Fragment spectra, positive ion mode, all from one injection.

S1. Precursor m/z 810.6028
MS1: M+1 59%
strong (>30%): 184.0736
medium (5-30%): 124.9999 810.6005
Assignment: Ion C46H85NO8P+, likely [M+H]+ of C46H84NO8P; structure open. Class: Glycerophospholipids. (p = 0.96). Retention 447 s. Collision energy 35.
Assigned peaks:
- m/z 810.6005 precursor
- m/z 184.0736 C5H15NO4P+
- m/z 124.9999 C2H6O4P+

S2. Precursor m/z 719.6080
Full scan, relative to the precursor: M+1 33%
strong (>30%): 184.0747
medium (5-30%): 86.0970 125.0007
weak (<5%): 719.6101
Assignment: SM 35:0;O2, C40H83N2O6P, [M+H]+; sphingomyelin by its class-specific fragments. Retention 439 s. Collision energy 35.
Assigned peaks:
- m/z 719.6101 precursor
- m/z 184.0747 C12H10NO+
- m/z 125.0007 C2H6O4P+
- m/z 86.0970 C5H12N+

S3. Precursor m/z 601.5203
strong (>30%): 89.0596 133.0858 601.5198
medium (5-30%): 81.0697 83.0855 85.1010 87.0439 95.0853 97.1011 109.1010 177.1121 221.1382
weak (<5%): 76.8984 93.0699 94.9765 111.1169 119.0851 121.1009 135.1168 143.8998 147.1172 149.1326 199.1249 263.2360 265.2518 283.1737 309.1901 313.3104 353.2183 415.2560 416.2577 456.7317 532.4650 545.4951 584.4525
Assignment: The ion is C39H69O4+. This ion alone may not settle the call. (p = 0.93). Retention 516 s. Collision energy 35.
Assigned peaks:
- m/z 601.5198 precursor
- m/z 313.3104 C20H41O2+
- m/z 265.2518 C18H33O+
- m/z 263.2360 C18H31O+
- m/z 149.1326 C11H17+
- m/z 119.0851 C9H11+
- m/z 111.1169 C8H15+
- m/z 109.1010 C8H13+
- m/z 97.1011 C7H13+
- m/z 95.0853 C7H11+
- m/z 93.0699 C7H9+
- m/z 87.0439 C4H7O2+
- m/z 85.1010 C6H13+
- m/z 83.0855 C6H11+
- m/z 81.0697 C6H9+

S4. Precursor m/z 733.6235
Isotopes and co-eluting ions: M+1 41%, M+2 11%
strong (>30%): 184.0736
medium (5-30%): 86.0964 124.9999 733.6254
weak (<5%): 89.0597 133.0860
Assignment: SM 36:0;O2, C41H85N2O6P, [M+H]+; sphingomyelin by its class-specific fragments. Retention 467 s. Collision energy 35.
Assigned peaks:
- m/z 733.6254 precursor
- m/z 184.0736 C5H15NO4P+
- m/z 124.9999 C2H6O4P+
- m/z 86.0964 C5H12N+

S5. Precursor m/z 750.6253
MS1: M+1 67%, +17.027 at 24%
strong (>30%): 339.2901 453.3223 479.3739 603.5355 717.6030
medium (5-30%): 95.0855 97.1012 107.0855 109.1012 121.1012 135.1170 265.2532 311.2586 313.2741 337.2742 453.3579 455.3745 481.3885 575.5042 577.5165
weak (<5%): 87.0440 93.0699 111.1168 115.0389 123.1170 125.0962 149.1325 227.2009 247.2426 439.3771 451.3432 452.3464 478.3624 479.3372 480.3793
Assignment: The ion is C45H84NO7+. Class: Glycerolipids. (p = 0.92). Retention 521 s. Collision energy 35.
Assigned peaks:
- m/z 603.5355 C39H71O4+
- m/z 577.5165 C37H69O4+
- m/z 575.5042 C37H67O4+
- m/z 481.3885 C29H53O5+
- m/z 479.3739 C29H51O5+
- m/z 455.3745 C27H51O5+
- m/z 453.3579 C27H49O5+
- m/z 453.3223 C26H45O6+
- m/z 339.2901 C21H39O3+
- m/z 337.2742 C21H37O3+
- m/z 313.2741 C19H37O3+
- m/z 311.2586 C19H35O3+
- m/z 265.2532 C18H33O+
- m/z 125.0962 C8H13O+
- m/z 109.1012 C8H13+
- m/z 107.0855 C8H11+
- m/z 97.1012 C7H13+
- m/z 95.0855 C7H11+

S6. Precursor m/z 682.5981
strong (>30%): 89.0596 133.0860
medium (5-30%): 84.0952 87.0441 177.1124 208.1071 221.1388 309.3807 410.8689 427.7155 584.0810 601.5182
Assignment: The ion is C41H80NO6+. (p = 0.97). Retention 364 s. Collision energy 35.
Assigned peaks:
- m/z 601.5182 C39H69O4+
- m/z 87.0441 C4H7O2+

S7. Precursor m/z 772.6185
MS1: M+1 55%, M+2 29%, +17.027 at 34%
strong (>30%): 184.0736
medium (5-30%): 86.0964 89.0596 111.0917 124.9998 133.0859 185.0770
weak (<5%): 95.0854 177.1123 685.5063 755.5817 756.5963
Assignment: [M+H]+ of PC O-36:2, C44H86NO7P (rule-based lipid annotation). Retention 489 s. Collision energy 35.
Assigned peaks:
- m/z 184.0736 C5H15NO4P+
- m/z 124.9998 C2H6O4P+
- m/z 86.0964 C5H12N+

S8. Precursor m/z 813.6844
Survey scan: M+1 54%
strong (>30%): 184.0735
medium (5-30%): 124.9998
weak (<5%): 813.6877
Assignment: [M+H]+ of SM 42:2;O2, C47H93N2O6P. (p = 0.94). Retention 537 s. Collision energy 35.
Assigned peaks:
- m/z 813.6877 precursor
- m/z 184.0735 C5H15NO4P+
- m/z 124.9998 C2H6O4P+

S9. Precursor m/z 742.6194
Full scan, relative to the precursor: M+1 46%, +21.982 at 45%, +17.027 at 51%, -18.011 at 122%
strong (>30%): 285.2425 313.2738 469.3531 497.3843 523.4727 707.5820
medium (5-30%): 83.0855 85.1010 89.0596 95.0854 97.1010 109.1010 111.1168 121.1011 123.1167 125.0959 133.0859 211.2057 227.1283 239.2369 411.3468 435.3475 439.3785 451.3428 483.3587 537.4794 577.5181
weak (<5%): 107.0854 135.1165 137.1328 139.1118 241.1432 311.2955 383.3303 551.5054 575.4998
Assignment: Ion C43H84NO8+, likely [M+NH4]+ of C43H80O8; structure open. Class: Glycerolipids. (p = 0.91). Retention 490 s. Collision energy 35.
Assigned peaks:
- m/z 707.5820 C43H79O7+
- m/z 577.5181 C37H69O4+
- m/z 551.5054 C35H67O4+
- m/z 523.4727 C33H63O4+
- m/z 497.3843 C29H53O6+
- m/z 469.3531 C27H49O6+
- m/z 439.3785 C27H51O4+
- m/z 411.3468 C25H47O4+
- m/z 383.3303 C27H43O+
- m/z 313.2738 C19H37O3+
- m/z 311.2955 C20H39O2+
- m/z 285.2425 C17H33O3+
- m/z 239.2369 C16H31O+
- m/z 227.1283 C12H19O4+
- m/z 211.2057 C14H27O+
- m/z 139.1118 C9H15O+
- m/z 125.0959 C8H13O+
- m/z 123.1167 C9H15+
- m/z 111.1168 C8H15+
- m/z 109.1010 C8H13+
- m/z 107.0854 C8H11+
- m/z 97.1010 C7H13+
- m/z 95.0854 C7H11+
- m/z 85.1010 C6H13+
- m/z 83.0855 C6H11+

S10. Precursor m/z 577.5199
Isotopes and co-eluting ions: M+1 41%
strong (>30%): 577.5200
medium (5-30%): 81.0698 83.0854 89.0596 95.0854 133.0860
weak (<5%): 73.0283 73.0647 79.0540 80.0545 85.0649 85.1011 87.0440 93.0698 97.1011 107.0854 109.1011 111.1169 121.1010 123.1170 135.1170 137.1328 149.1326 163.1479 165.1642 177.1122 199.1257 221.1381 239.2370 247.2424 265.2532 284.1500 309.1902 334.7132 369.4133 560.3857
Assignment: The ion is C37H69O4+. Class: Glycerolipids. (p = 0.99). Retention 549 s. Collision energy 35.
Assigned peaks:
- m/z 577.5200 precursor
- m/z 265.2532 C18H33O+
- m/z 247.2424 C18H31+
- m/z 239.2370 C16H31O+
- m/z 165.1642 C12H21+
- m/z 163.1479 C12H19+
- m/z 149.1326 C11H17+
- m/z 137.1328 C10H17+
- m/z 123.1170 C9H15+
- m/z 111.1169 C8H15+
- m/z 109.1011 C8H13+
- m/z 107.0854 C8H11+
- m/z 97.1011 C7H13+
- m/z 95.0854 C7H11+
- m/z 93.0698 C7H9+
- m/z 87.0440 C4H7O2+
- m/z 85.1011 C6H13+
- m/z 85.0649 C5H9O+
- m/z 83.0854 C6H11+
- m/z 81.0698 C6H9+
- m/z 79.0540 C6H7+
- m/z 73.0647 C4H9O+
- m/z 73.0283 C3H5O2+

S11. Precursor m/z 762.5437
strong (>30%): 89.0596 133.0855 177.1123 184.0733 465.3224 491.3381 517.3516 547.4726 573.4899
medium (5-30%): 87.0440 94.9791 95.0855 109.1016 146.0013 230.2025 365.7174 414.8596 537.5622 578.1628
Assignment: ether phosphatidylcholine; PC O-36:7; C44H76NO7P; [M+H]+. Retention 437 s. Collision energy 35.
Assigned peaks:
- m/z 547.4726 C35H63O4+
- m/z 537.5622 C36H73O2+
- m/z 184.0733 C5H15NO4P+
- m/z 109.1016 C8H13+
- m/z 95.0855 C7H11+
- m/z 87.0440 C4H7O2+

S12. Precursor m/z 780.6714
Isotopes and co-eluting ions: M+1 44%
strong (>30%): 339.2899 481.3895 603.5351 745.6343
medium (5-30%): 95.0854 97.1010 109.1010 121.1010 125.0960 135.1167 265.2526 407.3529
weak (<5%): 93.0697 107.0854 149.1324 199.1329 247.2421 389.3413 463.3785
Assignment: Ion C47H90NO7+, likely [M+NH4]+ of C47H86O7; structure open. Class: Glycerolipids. (p = 0.98). Retention 553 s. Collision energy 35.
Assigned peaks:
- m/z 745.6343 C47H85O6+
- m/z 603.5351 C39H71O4+
- m/z 481.3895 C29H53O5+
- m/z 407.3529 C26H47O3+
- m/z 339.2899 C21H39O3+
- m/z 265.2526 C18H33O+
- m/z 125.0960 C8H13O+
- m/z 109.1010 C8H13+
- m/z 107.0854 C8H11+
- m/z 97.1010 C7H13+
- m/z 95.0854 C7H11+

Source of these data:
Sample origin: Homo sapiens
MS platform: Obitrap ID-X Tribrid
Method: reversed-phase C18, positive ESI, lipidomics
Clinical group: deceased body donor
Time: 2-10 days (fresh, pre-placement)
Material: tibial bone
Decomposition stage: Fresh
Project: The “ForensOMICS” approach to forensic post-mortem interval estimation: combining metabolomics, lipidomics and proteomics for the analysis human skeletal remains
